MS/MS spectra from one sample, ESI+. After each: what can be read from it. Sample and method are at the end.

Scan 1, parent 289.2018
289.2018;100 C16H25N4O+ precursor
72.0810;51 C4H10N+
216.1381;33 C14H18NO+ (loss of C2H7N3)
174.1278;29 C12H16N+
120.0808;26 C8H10N+
258.1599;14 C15H20N3O+ (loss of CH5N)
215.1544;13 C14H19N2+ (loss of C2H6N2O)
146.0965;12 C10H12N+
272.1753;12 C16H22N3O+ (loss of NH3)
162.0914;11 C10H12NO+
233.1647;9 C14H21N2O+ (loss of C2H4N2)
174.0915;8 C11H12NO+
111.0917;8 C6H11N2+
129.1023;7 C6H13N2O+
176.1070;7 C11H14NO+
105.0699;6 C8H9+
147.0806;6 C10H11O+
97.0759;5 C5H9N2+
103.0543;4 C8H7+
134.0965;4 C9H12N+
70.0654;4 C4H8N+
91.0543;4 C7H7+
-> Formula only (level 4): C16H24N4O, [M+H]+. Retention time: 514 s.

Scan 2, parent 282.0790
282.0790;100 C13H16NO4S+ precursor
178.0863;49 C10H12NO2+
132.0808;46 C9H10N+
175.0212;40 C10H7OS+
165.0370;35 C9H9OS+
147.0263;30 C9H7S+
193.0319;29 C10H9O2S+ (loss of C3H7NO2)
88.0394;27 C3H6NO2+
195.0475;27 C10H11O2S+ (loss of C3H5NO2)
149.0421;26 C9H9S+
115.0542;23 C9H7+
160.0756;16 C10H10NO+
86.9900;16 C3H3OS+
117.0574;16 C8H7N+•
236.0737;15 C12H14NO2S+ (loss of CH2O2)
218.0639;15 C12H12NOS+ (loss of CH2O2 + H2O)
117.0697;12 C9H9+
105.0698;12 C8H9+
161.0600;11 C10H9O2+
85.0107;10 C4H5S+
91.0542;10 C7H7+
177.0369;9 C10H9OS+
-> Tentative composition C13H16NO4S+. Estimated probability 0.78. Retention time: 511 s.

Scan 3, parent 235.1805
72.0811;100 C4H10N+
218.1541;76 C14H20NO+ (loss of NH3)
235.1824;39 C14H23N2O+ precursor
122.0964;19 C8H12N+
143.0856;19 C11H11+ (loss of C3H12N2O)
171.1169;18 C13H15+ (loss of CH8N2O)
91.0543;18 C7H7+
199.1117;16
129.0699;15 C10H9+
119.0856;15 C9H11+
177.1274;14 C12H17O+ (loss of C2H6N2)
217.1225;13
189.1273;13 C13H17O+ (loss of CH6N2)
131.0856;13 C10H11+
159.0806;13
105.0699;12 C8H9+
176.1434;11 C12H18N+ (loss of C2H5NO)
147.0805;10 C10H11O+ (loss of C4H12N2)
81.0700;10 C6H9+
164.1072;9 C10H14NO+ (loss of C4H9N)
93.0700;9 C7H9+
161.0961;8 C11H13O+ (loss of C3H10N2)
-> Tentative composition C14H23N2O+. Estimated probability 0.55. Retention time: 507 s.
Candidates for C14H22N2O [M+H]+, with the chance of each: 11% Cc1cccc(C)c1CC(=O)NCCCCN (in silico); 4% N-(4-aminobutyl)-4-phenylbutanamide, NCCCCNC(=O)CCCc1ccccc1; 85% not listed

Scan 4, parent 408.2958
246.2428;100 C14H32NO2+
408.2961;37 C20H42NO7+ precursor
228.2325;18 C14H30NO+
212.2375;8 C14H30N+
230.2479;6 C14H32NO+
-> Ion formula C20H42NO7+; adduct and structure open. Estimated probability 0.99. Retention time: 497 s.

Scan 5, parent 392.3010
392.3011;100 C20H42NO6+ precursor
230.2480;99 C14H32NO+
212.2374;54 C14H30N+
85.0285;22 C4H5O2+
97.0285;7 C5H5O2+
127.0389;6 C6H7O3+
-> The ion is best explained as C20H42NO6+. Retention time: 494 s.

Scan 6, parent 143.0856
143.0856;100 C11H11+ precursor
128.0621;81 C10H8+•
141.0698;4
115.0543;4 C9H7+ (loss of C2H4)
-> Ion formula C11H11+; adduct and structure open. Estimated probability 0.97. Retention time: 500 s.

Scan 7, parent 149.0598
149.0598;100 C9H9O2+ precursor
91.0542;80 C7H7+ (loss of C2H2O2)
119.0492;64 C8H7O+ (loss of CH2O)
137.0598;19
93.0699;6 C7H9+ (loss of C2O2)
121.1011;6
107.0855;6
126.0550;4
121.0648;3 C8H9O+ (loss of CO)
-> Ion formula C9H9O2+; adduct and structure open. Estimated probability 1.00. Retention time: 509 s.

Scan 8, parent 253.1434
143.0856;100 C11H11+
159.0805;95 C11H11O+ (loss of C3H10O3)
189.1274;94 C13H17O+ (loss of CH2O2 + H2O)
171.1168;83 C13H15+ (loss of CH6O4)
129.0698;81 C10H9+
199.1117;80 C14H15O+ (loss of 3 H2O)
147.0805;77 C10H11O+
161.0963;69 C11H13O+ (loss of C3H8O3)
131.0856;66 C10H11+
217.1227;66 C14H17O2+ (loss of 2 H2O)
235.1329;63 C14H19O3+ (loss of H2O)
133.1011;53 C10H13+
105.0699;52 C8H9+
253.1428;52 C14H21O4+ precursor
91.0543;42 C7H7+
119.0856;39 C9H11+
233.0858;38
93.0699;36 C7H9+
81.0701;31 C6H9+
175.0754;31 C11H11O2+ (loss of C3H10O2)
109.0649;29 C7H9O+
121.0648;27
-> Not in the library, but it fragments like 5,8-Dihydroxy-3,5,8-trimethyl-4a,5,6,7,7a,8,9,9a-octahydroazuleno[6,5-b]furan-2(4H)-one (CC1=C2CC3C(CCC3(C)O)C(C)(O)CC2OC1=O) offset by -14.0157 = -CH2. So [M+H]+ of C14H20O4. The link is tentative. Retention time: 505 s.

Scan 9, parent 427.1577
265.1044;100 C12H18NaO5+
427.1559;80 C18H28NaO10+ precursor
185.0421;24 C6H10NaO5+
-> Ion C18H28NaO10+, likely [M+Na]+ of C18H28O10; structure open. Estimated probability 0.94. Retention time: 501 s.
Candidates for C18H28O10 [M+Na]+, with the chance of each: 16% CC(=CC=CCC(C)C(O)CC(=O)O)C(=O)OC1OC(CO)C(O)C(O)C1O; 84% not listed

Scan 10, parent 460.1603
147.0441;100 C9H7O2+
298.1069;14 C17H16NO4+
119.0492;11 C8H7O+
-> Ion formula C23H26NO9+; adduct and structure open. Estimated probability 0.91. Retention time: 495 s.

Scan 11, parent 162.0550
118.0651;100 C8H8N+ (loss of CO2)
162.0551;48 C9H8NO2+ precursor
144.0445;20 C9H6NO+ (loss of H2O)
116.0496;13 C8H6N+ (loss of CH2O2)
91.0543;11 C7H7+ (loss of C2HNO2)
134.0600;10 C8H8NO+ (loss of CO)
-> Putatively Indole-3-carboxylic acid (C9H7NO2, [M+H]+): O=C(O)c1c[nH]c2ccccc12. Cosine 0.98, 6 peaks. Retention time: 502 s.

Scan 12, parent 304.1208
201.0818;100
181.0681;68 C10H13OS+
165.0911;61 C10H13O2+
88.0394;59 C3H6NO2+
286.1102;57 C13H20NO4S+ (loss of H2O)
111.0440;47 C6H7O2+
155.0160;46 C7H7O2S+
111.0264;46 C6H7S+
97.0648;45 C6H9O+
151.0577;34 C9H11S+
119.0855;33 C9H11+
159.0349;28
164.1071;27 C10H14NO+
123.0439;25 C7H7O2+
179.0525;23 C10H11OS+
79.0544;21 C6H7+
151.0214;20 C8H7OS+
91.0543;20 C7H7+
197.0632;17 C10H13O2S+
97.0107;17 C5H5S+
182.1175;17 C10H16NO2+
117.0699;15 C9H9+
-> Ion C13H22NO5S+, likely [M+H]+ of C13H21NO5S; structure open. Estimated probability 0.94. Retention time: 503 s.

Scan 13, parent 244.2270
244.2271;100 C14H30NO2+ precursor
70.0654;29 C4H8N+
198.1125;22
226.1076;13
116.0707;7 C5H10NO2+
226.2166;7 C14H28NO+ (loss of H2O)
101.0598;4 C5H9O2+
83.0857;2 C6H11+
83.0493;2 C5H7O+
129.0547;2
97.1012;2 C7H13+
111.0440;2
-> Ion formula C14H30NO2+; adduct and structure open. Estimated probability 0.95. Retention time: 513 s.

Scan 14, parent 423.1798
293.1162;100 C11H21N2O5S+
149.0745;73 C5H13N2OS+
405.1694;37 C17H29N2O7S+ (loss of H2O)
102.0373;26 C4H8NS+
126.0551;22 C6H8NO2+
180.0656;20 C9H10NO3+
132.0479;16 C5H10NOS+
131.0638;15 C5H11N2S+
103.0390;15 C4H7O3+
78.0375;12 C2H8NS+
72.0447;7 C3H6NO+
127.0391;7 C6H7O3+
85.0285;7 C4H5O2+
261.1271;6 C11H21N2O3S+
231.1164;6 C10H19N2O2S+
120.0479;6 C4H10NOS+
142.0865;6 C7H12NO2+
88.0217;5 C3H6NS+
175.0538;5
198.0762;5 C9H12NO4+
154.0863;5 C8H12NO2+
99.0552;5 C4H7N2O+
-> Ion C17H31N2O8S+, likely [M+H]+ of C17H30N2O8S; structure open. Estimated probability 0.99. Retention time: 493 s.
Candidates for C17H30N2O8S [M+H]+, with the chance of each: 11% CC(C)(CO)C(O)C(=O)NCCC(=O)NCCSC(=O)CC(O)CCC(=O)O; 5% CC(O)(CC(=O)O)CC(=O)SCCNC(=O)CCNC(=O)C(O)C(C)(C)CO (in silico); 84% not listed

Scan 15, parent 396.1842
235.0788;100 C13H15O2S+
307.1355;70 C17H23O3S+ (loss of C3H7NO2)
396.1823;65 C20H30NO5S+ precursor
251.1099;39 C14H19O2S+
378.1739;26 C20H28NO4S+ (loss of H2O)
324.1261;25 C16H22NO4S+ (loss of C4H8O)
207.0479;23 C11H11O2S+
177.0370;21 C10H9OS+
137.0055;20 C7H5OS+
153.0369;19 C8H9OS+
149.0419;17 C9H9S+
296.1301;17
275.1642;17 C17H23O3+
93.0699;16 C7H9+
120.0115;16 C3H6NO2S+
99.0440;14 C5H7O2+
88.0395;14 C3H6NO2+
81.0701;14 C6H9+
233.0995;13 C14H17OS+
193.0681;12 C11H13OS+
289.1253;12 C17H21O2S+
79.0545;12 C6H7+
-> Tentative composition C20H30NO5S+. Estimated probability 0.56. Retention time: 510 s.

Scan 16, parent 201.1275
201.1273;100 C14H17O+ precursor
89.0386;59 C7H5+
159.0805;24 C11H11O+ (loss of C3H6)
183.1169;20 C14H15+ (loss of H2O)
131.0855;17 C10H11+ (loss of C4H6O)
145.1012;17 C11H13+ (loss of C3H4O)
141.0697;11 C11H9+ (loss of C3H8O)
114.0372;11
159.0350;10
155.0854;10 C12H11+ (loss of C2H6O)
155.0339;9
173.0961;8 C12H13O+ (loss of C2H4)
91.0543;7 C7H7+
159.1169;7 C12H15+ (loss of C2H2O)
115.0542;7 C9H7+ (loss of C5H10O)
117.0698;7 C9H9+ (loss of C5H8O)
143.0855;6 C11H11+ (loss of C3H6O)
145.0649;6 C10H9O+ (loss of C4H8)
81.0700;6 C6H9+
129.0699;6 C10H9+ (loss of C4H8O)
173.1324;6 C13H17+ (loss of CO)
95.0855;6 C7H11+
-> Ion formula C14H17O+; adduct and structure open. Estimated probability 0.99. Retention time: 503 s.

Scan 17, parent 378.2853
216.2325;100 C13H30NO+
198.2217;67 C13H28N+
378.2853;50 C19H40NO6+ precursor
85.0285;27 C4H5O2+
127.0391;8 C6H7O3+
97.0285;7 C5H5O2+
83.0857;5 C6H11+
-> Tentative composition C19H40NO6+. Estimated probability 0.68. Retention time: 491 s.

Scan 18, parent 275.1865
275.1860;100 C15H23N4O+ precursor
258.1600;41 C15H20N3O+ (loss of NH3)
72.0811;37 C4H10N+
120.0808;33 C8H10N+
162.0914;23 C10H12NO+
174.1278;22 C12H16N+
97.0761;18 C5H9N2+
216.1363;18 C12H16N4+•
105.0699;12 C8H9+
114.1027;12 C5H12N3+
146.0965;10 C10H12N+
91.0543;9 C7H7+
147.0804;8 C10H11O+
70.0654;8 C4H8N+
174.0912;7 C11H12NO+
103.0543;6 C8H7+
215.1558;6
117.0697;6 C9H9+
116.0704;6
79.0544;5 C6H7+
119.0857;5 C9H11+
81.0700;5 C6H9+
-> Best formula C15H22N4O as [M+H]+; not identified further. Retention time: 512 s.

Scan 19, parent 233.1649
72.0811;100 C4H10N+
120.0808;22 C8H10N+
216.1385;16 C14H18NO+ (loss of NH3)
174.1278;13 C12H16N+ (loss of C2H5NO)
233.1664;9 C14H21N2O+ precursor
162.0915;7 C10H12NO+ (loss of C4H9N)
103.0542;5 C8H7+
-> Tentative composition C14H21N2O+. Estimated probability 0.84. Retention time: 504 s.

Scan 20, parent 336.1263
336.1259;100 C17H22NO4S+ precursor
172.0430;63 C7H10NO2S+
126.0373;35 C6H8NS+
84.0445;32 C4H6NO+
155.0856;24 C12H11+
169.1013;17 C13H13+
187.0575;16 C12H11S+
249.0950;13 C14H17O2S+ (loss of C3H5NO2)
88.0394;13 C3H6NO2+
130.0499;12 C5H8NO3+
215.1067;9 C14H15O2+
157.1013;9 C12H13+
247.0791;8 C14H15O2S+ (loss of C3H7NO2)
158.0965;8 C11H12N+
189.0733;8 C12H13S+
81.0701;7 C6H9+
167.0860;7 C13H11+
79.0543;7 C6H7+
129.0698;7 C10H9+
141.0698;7 C11H9+
154.0778;6 C12H10+•
290.1204;6 C16H20NO2S+ (loss of CH2O2)
-> Tentative composition C17H22NO4S+. Estimated probability 0.70. Retention time: 506 s.

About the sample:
Organism: Solanum lycopersicum
Mass spectrometer: Q Exactive
Extract: methanol-water (1:1)
Method: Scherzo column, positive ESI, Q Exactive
Material: Mesocarp
Study: Tomato Endophyte Positive Mode
MassIVE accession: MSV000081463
